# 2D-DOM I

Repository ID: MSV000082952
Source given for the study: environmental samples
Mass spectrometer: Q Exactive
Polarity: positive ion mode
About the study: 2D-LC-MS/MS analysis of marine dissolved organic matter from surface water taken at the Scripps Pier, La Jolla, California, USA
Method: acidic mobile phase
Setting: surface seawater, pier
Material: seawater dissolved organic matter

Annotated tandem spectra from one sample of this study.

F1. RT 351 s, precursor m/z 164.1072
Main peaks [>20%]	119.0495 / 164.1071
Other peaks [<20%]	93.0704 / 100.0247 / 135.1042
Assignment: The ion is C10H14NO+. Confidence 1.00.
Peak assignments: m/z 164.1071 precursor; m/z 119.0495 C8H7O+ (C2H7N lost); m/z 93.0704 C7H9+ (C3H5NO lost)

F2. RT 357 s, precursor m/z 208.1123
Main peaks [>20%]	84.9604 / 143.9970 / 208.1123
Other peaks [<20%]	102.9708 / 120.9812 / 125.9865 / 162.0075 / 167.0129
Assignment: Unknown.

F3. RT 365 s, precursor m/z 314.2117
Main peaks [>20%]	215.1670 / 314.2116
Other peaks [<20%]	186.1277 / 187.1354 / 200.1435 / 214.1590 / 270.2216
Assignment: Formula C20H27NO2 ([M+H]+), rings plus double bonds: 8. No structure assigned.
Peak assignments: m/z 314.2116 precursor; m/z 270.2216 C19H28N+ (CO2 lost); m/z 215.1670 C15H21N+•; m/z 214.1590 C15H20N+ (C5H8O2 lost); m/z 200.1435 C14H18N+ (C6H10O2 lost)

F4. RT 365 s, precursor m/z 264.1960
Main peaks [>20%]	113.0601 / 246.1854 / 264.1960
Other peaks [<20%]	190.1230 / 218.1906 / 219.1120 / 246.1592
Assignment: C16H26NO2+; most likely C16H25NO2 as [M+H]+. No structure assigned. Confidence 0.74.
Peak assignments: m/z 264.1960 precursor; m/z 246.1854 C16H24NO+ (H2O lost); m/z 218.1906 C15H24N+ (CH2O2 lost); m/z 190.1230 C12H16NO+ (C4H10O lost); m/z 113.0601 C6H9O2+ (C10H17N lost)

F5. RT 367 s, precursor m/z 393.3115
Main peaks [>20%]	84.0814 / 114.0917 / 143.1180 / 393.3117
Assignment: The ion is C23H41N2O3+. Confidence 0.99.
Peak assignments: m/z 393.3117 precursor; m/z 143.1180 C7H15N2O+; m/z 114.0917 C6H12NO+; m/z 84.0814 C5H10N+

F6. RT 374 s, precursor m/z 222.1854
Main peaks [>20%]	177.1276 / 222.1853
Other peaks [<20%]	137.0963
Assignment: The ion is C14H24NO+. Confidence 0.99.
Peak assignments: m/z 222.1853 precursor; m/z 177.1276 C12H17O+ (C2H7N lost)

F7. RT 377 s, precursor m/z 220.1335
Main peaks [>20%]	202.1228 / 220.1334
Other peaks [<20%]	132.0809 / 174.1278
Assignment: C13H18NO2+; most likely C13H17NO2 as [M+H]+. No structure assigned. Confidence 0.95.
Chance of each structure for C13H17NO2 [M+H]+: N-[4-(2-methylpropyl)phenyl]-2-oxopropanamide, CC(=O)C(=O)Nc1ccc(CC(C)C)cc1 (0.14); something else (0.86)
Peak assignments: m/z 220.1334 precursor; m/z 202.1228 C13H16NO+ (H2O lost); m/z 174.1278 C12H16N+ (CH2O2 lost); m/z 132.0809 C9H10N+ (C4H8O2 lost)

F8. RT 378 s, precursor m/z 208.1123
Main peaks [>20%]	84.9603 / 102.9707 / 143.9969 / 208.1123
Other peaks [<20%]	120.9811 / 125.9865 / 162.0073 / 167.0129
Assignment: Not annotated.

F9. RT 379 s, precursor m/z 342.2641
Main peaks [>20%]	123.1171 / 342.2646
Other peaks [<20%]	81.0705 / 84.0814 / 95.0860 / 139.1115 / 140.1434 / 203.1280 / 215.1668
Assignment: The ion is C19H36NO4+. Confidence 1.00.
Peak assignments: m/z 342.2646 precursor; m/z 203.1280 C10H19O4+ (C9H17N lost); m/z 140.1434 C9H18N+; m/z 123.1171 C9H15+; m/z 95.0860 C7H11+; m/z 84.0814 C5H10N+; m/z 81.0705 C6H9+

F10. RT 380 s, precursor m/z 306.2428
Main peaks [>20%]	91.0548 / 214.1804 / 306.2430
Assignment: The ion is C19H32NO2+. Confidence 1.00.
Peak assignments: m/z 306.2430 precursor; m/z 214.1804 C12H24NO2+ (C7H8 lost); m/z 91.0548 C7H7+

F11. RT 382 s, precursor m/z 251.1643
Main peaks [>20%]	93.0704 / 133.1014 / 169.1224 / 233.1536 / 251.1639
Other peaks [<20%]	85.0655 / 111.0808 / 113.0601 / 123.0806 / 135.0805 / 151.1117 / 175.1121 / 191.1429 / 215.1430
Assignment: The ion is C15H23O3+. Confidence 1.00.
Peak assignments: m/z 251.1639 precursor; m/z 233.1536 C15H21O2+ (H2O lost); m/z 215.1430 C15H19O+ (2 H2O lost); m/z 191.1429 C13H19O+ (C2H4O2 lost); m/z 175.1121 C12H15O+ (C3H8O2 lost); m/z 169.1224 C10H17O2+ (C5H6O lost); m/z 151.1117 C10H15O+ (C5H8O2 lost); m/z 135.0805 C9H11O+ (C6H12O2 lost); m/z 133.1014 C10H13+ (C5H10O3 lost); m/z 123.0806 C8H11O+ (C7H12O2 lost); m/z 113.0601 C6H9O2+ (C9H14O lost); m/z 111.0808 C7H11O+ (C8H12O2 lost); m/z 93.0704 C7H9+ (C8H14O3 lost); m/z 85.0655 C5H9O+ (C10H14O2 lost)

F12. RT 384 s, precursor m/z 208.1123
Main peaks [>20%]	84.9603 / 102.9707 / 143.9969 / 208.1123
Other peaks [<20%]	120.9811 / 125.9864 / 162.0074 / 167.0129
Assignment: No confident match or formula.
